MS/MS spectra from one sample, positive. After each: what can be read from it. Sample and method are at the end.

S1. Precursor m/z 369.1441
- 114.0915 5
- 123.0441 23 C7H7O2+
- 130.0653 10 C9H8N+
- 146.0601 16 C9H8NO+
- 159.0916 44 C10H11N2+
- 160.0950 4
- 165.0547 4 C9H9O3+
- 188.0707 100 C11H10NO2+
- 189.0741 11
- 205.0972 34 C11H13N2O2+
- 206.1006 4
- 281.0896 11
- 323.1390 12 C19H19N2O3+ loss of CH2O2
- 324.1427 4
Best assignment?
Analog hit: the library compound | O=C(CCc1ccccc1)NC(Cc1c[nH]c2ccccc12)C(=O)O | [M+H]+ | delta +31.9898 | +O2. (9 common, 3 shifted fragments) Likely C20H20N2O5, observed as [M+H]+. Likely change: two more oxygens. Treat the relationship as a lead only. Retention time: 3.3 min.

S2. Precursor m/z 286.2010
- 55.0547 3
- 60.0812 13 C3H10N+
- 85.0284 100 C4H5O2+
- 86.0318 5
- 97.1012 5 C7H13+
- 125.0962 3
- 144.1019 3
- 184.1697 3
- 227.1275 12 C12H19O4+ loss of C3H9N
- 286.2010 49 C15H28NO4+ precursor
What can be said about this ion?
Composition C15H28NO4+; not identified further. Likely class: Fatty Acyls. Estimated probability 1.00. Retention time: 3.1 min.

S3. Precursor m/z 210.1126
- 105.0334 1 C7H5O+
- 122.0965 1 C8H12N+ loss of C3H4O3
- 123.0806 1 C8H11O+ loss of C3H5NO2
- 136.0759 10 C8H10NO+ loss of C3H6O2
- 139.1233 2
- 149.0598 2 C9H9O2+ loss of C2H7NO
- 150.0916 4 C9H12NO+ loss of C2H4O2
- 151.1118 2 C10H15O+ loss of CHNO2
- 164.1071 11 C10H14NO+ loss of CH2O2
- 165.1104 1
- 166.1225 2 C10H16NO+ loss of CO2
- 192.1023 2 C11H14NO2+ loss of H2O
- 195.0897 3 C10H13NO3+•
- 210.1126 100 C11H16NO3+ precursor
Identity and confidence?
Composition C11H16NO3+; not identified further. Estimated probability 0.98. Retention time: 3.4 min.

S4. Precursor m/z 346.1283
- 121.0285 12 C7H5O2+
- 147.0441 56 C9H7O2+
- 223.0752 32 C15H11O2+
- 237.0909 25 C16H13O2+
- 251.0701 100 C16H11O3+ loss of C2H9NO3
- 252.0735 20
- 265.0858 25 C17H13O3+ loss of CH7NO3
- 283.0961 22 C17H15O4+ loss of CH5NO2
- 293.0806 46 C18H13O4+ loss of 2 H2O + NH3
- 294.0839 11
- 311.0912 28 C18H15O5+ loss of H2O + NH3
- 312.0945 7
- 327.1677 7
- 329.1017 9 C18H17O6+ loss of NH3
Which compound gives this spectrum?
Composition C18H20NO6+; not identified further. Estimated probability 0.99. Retention time: 3.1 min.

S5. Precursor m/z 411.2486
- 138.0916 24 C8H12NO+
- 148.0758 19 C9H10NO+
- 164.0703 32 C9H10NO2+
- 166.0863 31 C9H12NO2+
- 180.1017 13 C10H14NO2+
- 184.1334 92 C10H18NO2+
- 194.0817 21 C10H12NO3+
- 222.1122 32 C12H16NO3+
- 224.1278 27 C12H18NO3+
- 240.1227 29 C12H18NO4+
- 268.1541 100 C14H22NO4+
- 269.1573 14
- 286.1643 46 C14H24NO5+
- 319.1647 15
Annotation?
Best ion formula, uncertain: C21H35N2O6+. Estimated probability 0.59. Retention time: 3.4 min.

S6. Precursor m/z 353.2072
- 122.0601 5 C7H8NO+
- 136.0759 9 C8H10NO+
- 138.0915 7 C8H12NO+
- 140.1072 5 C8H14NO+
- 150.0549 12 C8H8NO2+
- 152.0706 21 C8H10NO2+
- 156.1018 5 C8H14NO2+
- 164.0704 100 C9H10NO2+
- 165.0739 10
- 182.0813 60 C9H12NO3+
- 183.0848 7
- 289.1544 33 C16H21N2O3+ loss of C2H8O2
- 290.1581 6
- 307.1650 7 C16H23N2O4+ loss of C2H6O
What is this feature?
Best ion formula, uncertain: C18H29N2O5+. Another ion of the same compound would help confirm this. Estimated probability 0.78. Retention time: 3.3 min.

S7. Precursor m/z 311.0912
- 121.0285 13 C7H5O2+
- 147.0441 40 C9H7O2+
- 150.0913 7
- 219.0803 6 C16H11O+ loss of C2H4O4
- 223.0751 61 C15H11O2+ loss of C3H4O3
- 224.0785 10
- 233.0595 7 C16H9O2+ loss of C2H6O3
- 237.0908 26 C16H13O2+ loss of C2H2O3
- 238.0942 5
- 251.0700 100 C16H11O3+ loss of C2H4O2
- 252.0734 19
- 265.0856 14 C17H13O3+ loss of CH2O2
- 283.0962 5 C17H15O4+ loss of CO
- 293.0806 7 C18H13O4+ loss of H2O
What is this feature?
Composition C18H15O5+; not identified further. Estimated probability 1.00. May be an in-source fragment of S4. Retention time: 3.1 min.

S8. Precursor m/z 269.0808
- 91.8884 1
- 113.0598 1
- 223.0756 1
- 241.0858 43 C15H13O3+ loss of CO
- 242.0892 7
- 269.0807 100 C16H13O4+ precursor
What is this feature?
Composition C16H13O4+; not identified further. Estimated probability 0.96. Retention time: 3.5 min.
Chance of each structure for C16H12O4 [M+H]+: Cc1coc2c1C(=O)C(=O)c1c-2ccc2c1COCC2, p=4%; 3,6-dihydroxy-1,7-dimethylphenanthrene-9,10-dione, Cc1cc2c(cc1O)-c1cc(O)cc(C)c1C(=O)C2=O, p=3%; COc1c2cccc(C)c2c(C=O)c2c(C=O)coc12, p=3%; none of these, p=90%

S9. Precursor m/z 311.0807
- 92.0494 21 C6H6N+
- 108.0444 42 C6H6NO+
- 127.0503 3 C5H7N2O2+
- 154.0611 3 C6H8N3O2+
- 155.0690 6
- 156.0114 74 C6H6NO2S+
- 156.0767 89 C6H10N3O2+
- 157.0149 5
- 157.0798 5
- 173.0585 4
- 218.0229 14 C6H8N3O4S+ loss of C6H7N
- 230.0796 3
- 245.1031 20 C12H13N4O2+ loss of H2O2S
- 311.0806 100 C12H15N4O4S+ precursor
Best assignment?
Putatively Sulfadimethoxine (C12H14N4O4S, [M+H]+): COc1cc(NS(=O)(=O)c2ccc(N)cc2)nc(OC)n1 Could also be Sulfadoxine (COc1ncnc(NS(=O)(=O)c2ccc(N)cc2)c1OC). Retention time: 3.4 min.

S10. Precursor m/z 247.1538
- 55.0183 27 C3H3O+
- 57.0339 4
- 59.0496 44 C3H7O+
- 71.0494 2
- 113.0597 100 C6H9O2+
- 114.0632 6
- 117.0910 4
- 124.0871 65
- 125.0904 3
- 140.0710 6
- 200.1072 4
- 201.1108 3
Which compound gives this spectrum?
C12H23O5+; most likely C12H22O5 as [M+H]+. No structure assigned. Estimated probability 0.96. Retention time: 3.4 min.

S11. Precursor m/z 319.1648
- 108.0807 12 C7H10N+
- 124.0758 11 C7H10NO+
- 148.0757 89 C9H10NO+
- 149.0790 9
- 150.0913 18 C9H12NO+
- 166.0862 100 C9H12NO2+
- 167.0895 10
- 168.1018 19 C9H14NO2+
- 194.0814 48 C10H12NO3+
- 196.0970 11 C10H14NO3+
- 231.1491 12 C14H19N2O+ loss of C3H4O3
- 273.1594 50 C16H21N2O2+ loss of CH2O2
- 274.1633 9
- 301.1544 25 C17H21N2O3+ loss of H2O
What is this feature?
C17H23N2O4+; most likely C17H22N2O4 as [M+H]+. No structure assigned. Estimated probability 0.80. Retention time: 3.2 min.

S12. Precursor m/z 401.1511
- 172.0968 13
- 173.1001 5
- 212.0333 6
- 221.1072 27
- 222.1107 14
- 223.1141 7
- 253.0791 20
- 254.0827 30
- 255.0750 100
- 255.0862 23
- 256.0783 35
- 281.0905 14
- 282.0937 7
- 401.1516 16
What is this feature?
No confident match or formula. Retention time: 3.2 min.

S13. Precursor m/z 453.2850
- 105.0700 18 C8H9+
- 110.0713 21
- 169.1013 23 C13H13+
- 171.1168 43 C13H15+
- 173.1326 32 C13H17+
- 175.1119 46 C12H15O+
- 191.1432 24 C13H19O+
- 197.1329 79 C15H17+
- 215.1429 100 C15H19O+
- 223.1480 38 C17H19+
- 241.1585 49 C17H21O+
- 265.1584 33
- 283.1695 38
- 301.1797 30
Annotation?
C25H41O7+; most likely C25H40O7 as [M+H]+. No structure assigned. Estimated probability 0.97. Retention time: 3.5 min.
Chance of each structure for C25H40O7 [M+H]+: CCC(C)(C)C(=O)OC1CC(C)C(O)C2=CC(O)C(C)C(CCC3CC(O)CC(=O)O3)C21, p=9%; CCC(C)(C)C(=O)OC1CC(CO)C=C2C=CC(C)C(CCC(O)CC(O)CC(=O)O)C21, p=7%; none of these, p=84%

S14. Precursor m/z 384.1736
- 158.1174 9 C8H16NO2+
- 210.0372 4 C13H8NS+ (*C1=Nc2ccccc2Sc2ccccc21)
- 221.1071 14 C15H13N2+
- 222.1107 2
- 253.0791 100 C15H13N2S+
- 254.0825 18
- 255.0748 3
- 279.0948 15 C17H15N2S+
- 280.0979 3
- 384.1736 38 C21H26N3O2S+ precursor
What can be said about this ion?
[M+H]+, C21H25N3O2S, OCCOCCN1CCN(C2=Nc3ccccc3Sc3ccccc32)CC1, Quetiapine [level 2]. Retention time: 3.2 min.

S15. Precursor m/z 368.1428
- 82.0652 3
- 142.0864 10 C7H12NO2+
- 163.0390 7
- 184.1334 8
- 210.0373 12 C13H8NS+
- 221.1071 27 C15H13N2+
- 222.1105 4
- 253.0792 100 C15H13N2S+
- 254.0827 15
- 255.0748 3
- 279.0947 12 C17H15N2S+ loss of C3H7NO2
- 280.0977 4
- 287.2001 3
- 368.1425 59 C20H22N3O2S+ precursor
Identity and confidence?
C20H22N3O2S+; most likely C20H21N3O2S as [M+H]+. No structure assigned. Estimated probability 0.93. Retention time: 3.4 min.
Chance of each structure for C20H21N3O2S [M+H]+: O=C(O)CCN1CCN(C2=Nc3ccccc3Sc3ccccc32)CC1, p=36%; COC(=O)CN1CCN(C2=Nc3ccccc3Sc3ccccc32)CC1 (in silico), p=14%; none of these, p=50%

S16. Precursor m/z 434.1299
- 70.0653 5 C4H8N+
- 98.0838 21
- 113.1074 4
- 126.1153 3
- 157.0971 41 C7H13N2O2+
- 158.1002 2
- 185.1286 100 C9H17N2O2+
- 186.1320 9
- 255.0712 3
- 262.0086 5 C13H9ClNOS+
- 434.1296 21 C21H25ClN3O3S+ precursor
Which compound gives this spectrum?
C21H25ClN3O3S+; most likely C21H24ClN3O3S as [M+H]+. No structure assigned. Likely class: Benzothiazines. Estimated probability 0.98. Retention time: 3.3 min.
Chance of each structure for C21H24ClN3O3S [M+H]+: O=C(O)CN1CCN(CCCN2c3ccc(O)cc3Sc3ccc(Cl)cc32)CC1 (in silico), p=12%; O=C(O)CN1CCN(CCCN2c3cc(O)ccc3Sc3ccc(Cl)cc32)CC1 (in silico), p=4%; none of these, p=84%

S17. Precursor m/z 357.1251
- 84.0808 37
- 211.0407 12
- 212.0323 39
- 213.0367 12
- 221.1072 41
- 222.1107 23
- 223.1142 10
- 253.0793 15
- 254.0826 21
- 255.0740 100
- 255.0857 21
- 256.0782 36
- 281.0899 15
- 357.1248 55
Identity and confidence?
No confident match or formula. Retention time: 3.1 min.

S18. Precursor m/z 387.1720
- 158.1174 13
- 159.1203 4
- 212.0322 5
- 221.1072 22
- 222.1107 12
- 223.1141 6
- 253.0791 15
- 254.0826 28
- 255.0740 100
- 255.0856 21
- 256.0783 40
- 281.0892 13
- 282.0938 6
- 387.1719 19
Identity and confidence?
No annotation. Retention time: 3.2 min.

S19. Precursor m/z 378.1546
- 121.0285 11 C7H5O2+
- 123.0441 15 C7H7O2+
- 147.0441 24 C9H7O2+
- 179.0703 15 C10H11O3+
- 231.0651 27 C13H11O4+
- 232.0683 5
- 249.0757 6 C13H13O5+
- 283.0962 40 C17H15O4+ loss of C2H9NO3
- 284.0996 11
- 307.0963 30 C19H15O4+ loss of H9NO3
- 308.0995 7
- 325.1068 100 C19H17O5+ loss of 2 H2O + NH3
- 326.1102 22
- 343.1173 20 C19H19O6+ loss of H2O + NH3
What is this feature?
C19H24NO7+; most likely C19H20O7 as [M+NH4]+. No structure assigned. Estimated probability 0.95. Retention time: 3.2 min.

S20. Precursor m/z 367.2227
- 59.0495 7 C3H7O+
- 110.0601 6 C6H8NO+
- 126.0914 9 C7H12NO+
- 138.0915 22 C8H12NO+
- 140.1071 5 C8H14NO+
- 154.1226 6 C9H16NO+
- 168.1018 7 C9H14NO2+
- 184.0970 9 C9H14NO3+
- 184.1333 100 C10H18NO2+
- 185.1367 10
- 188.0707 5 C11H10NO2+
- 196.0970 4 C10H14NO3+
- 279.0947 6
- 367.2234 10 C19H31N2O5+ precursor
Identity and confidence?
Best ion formula, uncertain: C19H31N2O5+. Another ion of the same compound would help confirm this. Estimated probability 0.61. Retention time: 3.3 min.

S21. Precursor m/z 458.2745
- 81.0699 8 C6H9+
- 84.0808 8 C5H10N+
- 99.0441 5 C5H7O2+
- 101.0233 8 C4H5O3+
- 102.0914 6 C5H12NO+
- 123.1169 22 C9H15+
- 129.0548 12 C6H9O3+
- 173.0809 20 C8H13O4+
- 190.1076 4
- 230.1385 100 C11H20NO4+
- 231.1422 12
- 232.1694 3
- 256.1538 2
- 458.2744 16 C23H40NO8+ precursor
What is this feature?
Composition C23H40NO8+; not identified further. Estimated probability 0.93. Retention time: 3.4 min.

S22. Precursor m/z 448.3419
- 89.0596 2
- 98.0839 2
- 100.0756 5 C5H10NO+
- 128.0707 7 C6H10NO2+
- 143.1180 10
- 171.1491 21
- 180.1021 2
- 255.2106 3
- 273.2206 2
- 430.3311 100 C27H44NO3+ loss of H2O
- 431.3344 33
- 432.3378 5
- 448.3421 4 C27H46NO4+ precursor
Which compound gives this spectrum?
Composition C27H46NO4+; not identified further. Estimated probability 1.00. Retention time: 3.3 min.

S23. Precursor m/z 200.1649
- 67.0545 35 C5H7+
- 69.0702 18 C5H9+
- 71.0494 19 C4H7O+
- 81.0700 100 C6H9+
- 85.0648 56 C5H9O+
- 95.0855 88 C7H11+
- 119.0856 16 C9H11+ loss of C2H11NO2
- 123.1169 18 C9H15+ loss of C2H7NO2
- 128.1435 33
- 128.9509 54
- 131.9745 30
- 146.9615 21
- 147.1170 56 C11H15+ loss of 2 H2O + NH3
- 165.1274 31 C11H17O+ loss of H2O + NH3
What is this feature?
Composition C11H22NO2+; not identified further. Estimated probability 0.96. Retention time: 3.4 min.

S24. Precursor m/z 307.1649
- 97.0648 30 C6H9O+
- 108.0444 23 C6H6NO+
- 122.0601 53 C7H8NO+
- 138.0915 56 C8H12NO+
- 140.1072 30 C8H14NO+
- 150.0550 85 C8H8NO2+
- 164.0704 32 C9H10NO2+
- 230.1174 20 C14H16NO2+ loss of C2H7NO2
- 244.1330 27 C15H18NO2+ loss of CH5NO2
- 272.1279 56 C16H18NO3+ loss of H2O + NH3
- 289.1544 100 C16H21N2O3+ loss of H2O
- 290.1385 38 C16H20NO4+ loss of NH3
- 290.1576 18
- 307.1653 23 C16H23N2O4+ precursor
Identity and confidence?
Composition C16H23N2O4+; not identified further. Estimated probability 0.98. Retention time: 3.2 min.

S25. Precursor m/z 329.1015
- 121.0285 10 C7H5O2+
- 147.0441 47 C9H7O2+
- 223.0752 39 C15H11O2+
- 224.0786 6
- 237.0908 27 C16H13O2+ loss of C2H4O4
- 238.0943 7
- 247.0751 4 C17H11O2+ loss of CH6O4
- 251.0701 100 C16H11O3+ loss of C2H6O3
- 252.0735 22
- 265.0857 21 C17H13O3+ loss of CH2O2 + H2O
- 269.0805 5 C16H13O4+ loss of C2H4O2
- 283.0961 12 C17H15O4+ loss of CH2O2
- 293.0807 23 C18H13O4+ loss of 2 H2O
- 294.0837 5
Annotation?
Composition C18H17O6+; not identified further. Estimated probability 1.00. Retention time: 3.1 min.

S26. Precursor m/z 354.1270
- 84.0808 16 C5H10N+
- 210.0372 21 C13H8NS+
- 211.0407 3
- 221.1071 22 C15H13N2+
- 222.1107 4
- 247.1227 2
- 253.0791 65 C15H13N2S+
- 254.0826 12
- 255.0748 2
- 279.0947 10 C17H15N2S+ loss of C2H5NO2
- 280.0981 2
- 354.1267 100 C19H20N3O2S+ precursor
What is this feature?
C19H20N3O2S+; most likely C19H19N3O2S as [M+H]+. No structure assigned. Likely class: Benzothiazepines. Estimated probability 0.99. Retention time: 3.1 min.
Chance of each structure for C19H19N3O2S [M+H]+: O=C(O)CN1CCN(C2=Nc3ccccc3Sc3ccccc32)CC1 (in silico), p=20%; none of these, p=80%

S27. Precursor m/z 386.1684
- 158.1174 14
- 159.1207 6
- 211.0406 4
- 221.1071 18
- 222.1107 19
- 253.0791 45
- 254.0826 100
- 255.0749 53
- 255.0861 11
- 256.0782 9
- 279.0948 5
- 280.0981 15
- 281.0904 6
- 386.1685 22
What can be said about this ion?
Not annotated. Retention time: 3.2 min.

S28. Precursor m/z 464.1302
- 158.1174 9 C8H16NO2+
- 221.1071 8 C15H13N2+
- 253.0791 94 C15H13N2S+
- 254.0826 15
- 255.0749 2
- 279.0947 13 C17H15N2S+
- 280.0981 2
- 384.1736 100 C21H26N3O2S+ loss of SO3
- 385.1768 25
- 386.1686 3
What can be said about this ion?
C21H26N3O5S2+; most likely C21H25N3O5S2 as [M+H]+. No structure assigned. Likely class: Benzothiazepines. Estimated probability 0.97. Retention time: 3.2 min.
Chance of each structure for C21H25N3O5S2 [M+H]+: O=S(=O)(O)OCCOCCN1CCN(C2=Nc3ccccc3Sc3ccccc32)CC1 (in silico), p=24%; none of these, p=76%

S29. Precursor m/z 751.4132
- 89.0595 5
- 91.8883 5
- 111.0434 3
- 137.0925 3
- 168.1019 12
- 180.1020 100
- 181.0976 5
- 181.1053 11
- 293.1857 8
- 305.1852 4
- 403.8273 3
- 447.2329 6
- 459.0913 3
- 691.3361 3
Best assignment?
No confident match or formula. Retention time: 3.3 min.

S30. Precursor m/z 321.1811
- 55.0547 14 C4H7+
- 83.0856 25 C6H11+
- 108.0807 69 C7H10N+
- 126.0914 50 C7H12NO+
- 136.0759 19 C8H10NO+
- 150.0913 80 C9H12NO+
- 168.1018 100 C9H14NO2+
- 169.1051 10
- 178.0862 49 C10H12NO2+
- 196.0970 26 C10H14NO3+
- 233.1646 8 C14H21N2O+ loss of C3H4O3
- 275.1751 30 C16H23N2O2+ loss of CH2O2
- 303.1699 24 C17H23N2O3+ loss of H2O
- 321.1806 8 C17H25N2O4+ precursor
Annotation?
C17H25N2O4+; most likely C17H24N2O4 as [M+H]+. No structure assigned. Estimated probability 0.92. Retention time: 3.3 min.

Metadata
Sample origin: Homo sapiens
Acquired on: Q Exactive
Material: stool
Clinical group: schizophrenia
Method: positive mode, Q Exactive
Study: Schizophrenia and aging study
MassIVE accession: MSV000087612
